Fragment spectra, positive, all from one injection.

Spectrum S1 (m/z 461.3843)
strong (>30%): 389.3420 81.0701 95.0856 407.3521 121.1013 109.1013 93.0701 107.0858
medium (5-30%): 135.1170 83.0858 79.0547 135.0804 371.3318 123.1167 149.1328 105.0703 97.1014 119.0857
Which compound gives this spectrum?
Ion C26H53O6+, likely [M+H]+ of C26H52O6; structure open. RT = 708 s.
Peaks:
m/z 79.0547 C6H7+
m/z 81.0701 C6H9+
m/z 83.0858 C6H11+
m/z 93.0701 C7H9+
m/z 95.0856 C7H11+
m/z 97.1014 C7H13+
m/z 105.0703 C8H9+
m/z 107.0858 C8H11+
m/z 109.1013 C8H13+
m/z 119.0857 C9H11+
m/z 121.1013 C9H13+
m/z 123.1167 C9H15+
m/z 135.0804 C9H11O+
m/z 135.1170 C10H15+
m/z 149.1328 C11H17+
m/z 371.3318 C26H43O+ loss of H10O5
m/z 389.3420 C26H45O2+ loss of H8O4
m/z 407.3521 C26H47O3+ loss of 3 H2O
Ranked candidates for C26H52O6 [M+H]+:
2,16,17,21-tetrahydroxyhexacosanoic acid, CCCCCC(O)CCCC(O)C(O)CCCCCCCCCCCCCC(O)C(=O)O 0.11
[1,2,2,3,3-pentakis(hydroxymethyl)cycloicosyl]methanol, OCC1(CO)CCCCCCCCCCCCCCCCCC(CO)(CO)C1(CO)CO 0.03
other 0.86

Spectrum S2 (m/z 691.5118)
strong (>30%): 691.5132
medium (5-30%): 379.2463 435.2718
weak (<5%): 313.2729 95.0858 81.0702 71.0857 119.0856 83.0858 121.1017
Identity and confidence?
Ion C39H72NaO8+, likely [M+Na]+ of C39H72O8; structure open. Likely class: Fatty Acyls. RT = 743 s.
Peaks:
m/z 71.0857 C5H11+
m/z 81.0702 C6H9+
m/z 83.0858 C6H11+
m/z 95.0858 C7H11+
m/z 119.0856 C9H11+
m/z 121.1017 C9H13+
m/z 313.2729 C19H37O3+
m/z 435.2718 C23H40NaO6+
m/z 691.5132 precursor
Ranked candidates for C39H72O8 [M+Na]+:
CCCCCC(O)C=CC1C(O)CC(O)C1CCCCCCC(=O)OCC(O)COC(=O)CCCCCCCCCCCCC(C)C 0.07
CCCCCCCCCCCCCCCC(=O)OCC(O)COC(=O)CCCCCCC1C(O)CC(O)C1C=CC(O)CCCCC 0.04
other 0.89

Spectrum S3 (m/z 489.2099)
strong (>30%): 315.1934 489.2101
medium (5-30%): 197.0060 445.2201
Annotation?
Ion C24H34NaO9+, likely [M+Na]+ of C24H34O9; structure open. RT = 751 s.
Peaks:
m/z 197.0060 C6H6NaO6+
m/z 315.1934 C18H28NaO3+ loss of C6H6O6
m/z 445.2201 C23H34NaO7+ loss of CO2
m/z 489.2101 precursor

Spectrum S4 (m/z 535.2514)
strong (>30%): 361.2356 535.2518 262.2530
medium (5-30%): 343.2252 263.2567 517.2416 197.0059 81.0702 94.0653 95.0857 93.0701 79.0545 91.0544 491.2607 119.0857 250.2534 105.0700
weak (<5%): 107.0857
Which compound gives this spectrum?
Ion C26H40NaO10+, likely [M+Na]+ of C26H40O10; structure open. RT = 756 s.
Peaks:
m/z 79.0545 C6H7+
m/z 81.0702 C6H9+
m/z 91.0544 C7H7+
m/z 93.0701 C7H9+
m/z 95.0857 C7H11+
m/z 105.0700 C8H9+
m/z 107.0857 C8H11+
m/z 119.0857 C9H11+
m/z 197.0059 C6H6NaO6+
m/z 343.2252 C20H32NaO3+ loss of C6H8O7
m/z 361.2356 C20H34NaO4+ loss of C6H6O6
m/z 491.2607 C25H40NaO8+ loss of CO2
m/z 517.2416 C26H38NaO9+ loss of H2O
m/z 535.2518 precursor

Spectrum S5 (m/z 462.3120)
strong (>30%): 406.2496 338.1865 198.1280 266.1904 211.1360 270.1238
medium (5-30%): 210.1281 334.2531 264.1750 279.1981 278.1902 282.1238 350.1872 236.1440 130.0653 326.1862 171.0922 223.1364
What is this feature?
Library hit: echinulin; C29H39N3O2; [M+H]+; C=CC(C)(C)c1[nH]c2c(CC=C(C)C)cc(CC=C(C)C)cc2c1CC1NC(=O)C(C)NC1=O. RT = 760 s.
Peaks:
m/z 130.0653 C9H8N+ indolylmethyl (quinolinium)
m/z 171.0922 C11H11N2+
m/z 198.1280 C14H16N+
m/z 210.1281 C15H16N+
m/z 211.1360 C15H17N+•
m/z 236.1440 C17H18N+
m/z 264.1750 C19H22N+ loss of C10H18N2O2
m/z 266.1904 C19H24N+ loss of C10H16N2O2
m/z 270.1238 C15H16N3O2+ loss of C14H24
m/z 278.1902 C20H24N+ loss of C9H16N2O2
m/z 279.1981 C20H25N+•
m/z 282.1238 C16H16N3O2+ loss of C13H24
m/z 326.1862 C19H24N3O2+ loss of C10H16
m/z 334.2531 C24H32N+ loss of C5H8N2O2
m/z 338.1865 C20H24N3O2+ loss of C9H16
m/z 350.1872 C21H24N3O2+ loss of C8H16
m/z 406.2496 C25H32N3O2+ loss of C4H8

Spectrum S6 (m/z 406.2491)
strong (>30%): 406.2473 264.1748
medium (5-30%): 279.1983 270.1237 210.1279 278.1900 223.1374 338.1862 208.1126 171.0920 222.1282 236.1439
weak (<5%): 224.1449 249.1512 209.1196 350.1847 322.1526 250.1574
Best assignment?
Ion C25H32N3O2+, likely [M+H]+ of C25H31N3O2; structure open. RT = 760 s.
Peaks:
m/z 171.0920 C11H11N2+
m/z 208.1126 C15H14N+ loss of C10H18N2O2
m/z 210.1279 C15H16N+ loss of C10H16N2O2
m/z 222.1282 C16H16N+ loss of C9H16N2O2
m/z 224.1449 C16H18N+ loss of C9H14N2O2
m/z 236.1439 C17H18N+ loss of C8H14N2O2
m/z 264.1748 C19H22N+ loss of C6H10N2O2
m/z 270.1237 C15H16N3O2+ loss of C10H16
m/z 278.1900 C20H24N+ loss of C5H8N2O2
m/z 279.1983 C20H25N+•
m/z 338.1862 C20H24N3O2+ loss of C5H8
m/z 406.2473 precursor

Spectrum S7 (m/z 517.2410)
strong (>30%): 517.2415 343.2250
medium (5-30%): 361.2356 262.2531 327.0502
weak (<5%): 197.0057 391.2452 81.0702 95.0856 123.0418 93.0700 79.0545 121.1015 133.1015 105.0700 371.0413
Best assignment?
Ion C26H38NaO9+, likely [M+Na]+ of C26H38O9; structure open. RT = 762 s.
Peaks:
m/z 79.0545 C6H7+
m/z 81.0702 C6H9+
m/z 93.0700 C7H9+
m/z 95.0856 C7H11+
m/z 105.0700 C8H9+
m/z 121.1015 C9H13+
m/z 123.0418 C5H8NaO2+
m/z 133.1015 C10H13+
m/z 197.0057 C6H6NaO6+
m/z 343.2250 C20H32NaO3+ loss of C6H6O6
m/z 361.2356 C20H34NaO4+ loss of C6H4O5
m/z 517.2415 precursor

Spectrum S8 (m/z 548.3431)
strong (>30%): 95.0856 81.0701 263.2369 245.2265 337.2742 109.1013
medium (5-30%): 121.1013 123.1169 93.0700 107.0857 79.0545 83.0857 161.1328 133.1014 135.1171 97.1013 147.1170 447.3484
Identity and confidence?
Ion C27H50NO10+, likely [M+NH4]+ of C27H46O10; structure open. RT = 772 s.
Peaks:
m/z 79.0545 C6H7+
m/z 81.0701 C6H9+
m/z 83.0857 C6H11+
m/z 93.0700 C7H9+
m/z 95.0856 C7H11+
m/z 97.1013 C7H13+
m/z 107.0857 C8H11+
m/z 109.1013 C8H13+
m/z 121.1013 C9H13+
m/z 123.1169 C9H15+
m/z 133.1014 C10H13+
m/z 135.1171 C10H15+
m/z 147.1170 C11H15+
m/z 161.1328 C12H17+
m/z 245.2265 C18H29+
m/z 263.2369 C18H31O+
m/z 337.2742 C21H37O3+

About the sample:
Study organism: Solanum lycopersicum
MS platform: Q Exactive
Sample: material: soil; method: Scherzo column, positive ESI, Q Exactive; extract: methanol-water (1:1)
Title: Tomato Endophyte Positive Mode
Keywords: Tomato, Endophyte
